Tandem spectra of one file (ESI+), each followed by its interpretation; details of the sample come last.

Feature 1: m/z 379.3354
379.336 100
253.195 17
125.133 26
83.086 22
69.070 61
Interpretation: Assigned ions: 125.133 C9H17+, 83.086 C6H11+, 69.070 C5H9+. Composition C28H43+; not identified further. Confidence 0.91.
Possible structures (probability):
- Ergosterol, CC(C)C(C)C=CC(C)C1CCC2C3=CC=C4CC(O)CCC4(C)C3CCC21C as [M+H-H2O]+ (0.25)
- 5alpha-ergosta-7,22-diene-3beta,5-diol, CC(C)C(C)C=CC(C)C1CCC2C3=CCC4(O)CC(O)CCC4(C)C3CCC21C as [M+H-2H2O]+ (0.05)
- other (0.70)

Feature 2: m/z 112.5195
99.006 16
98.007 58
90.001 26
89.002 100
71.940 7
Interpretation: Unassigned.

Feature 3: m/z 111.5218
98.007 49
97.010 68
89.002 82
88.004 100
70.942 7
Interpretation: No confident match or formula.

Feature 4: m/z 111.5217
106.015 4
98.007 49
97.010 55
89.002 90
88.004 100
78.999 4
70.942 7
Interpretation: Unknown.

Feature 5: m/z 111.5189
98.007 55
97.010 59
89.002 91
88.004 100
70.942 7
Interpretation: No confident match or formula.
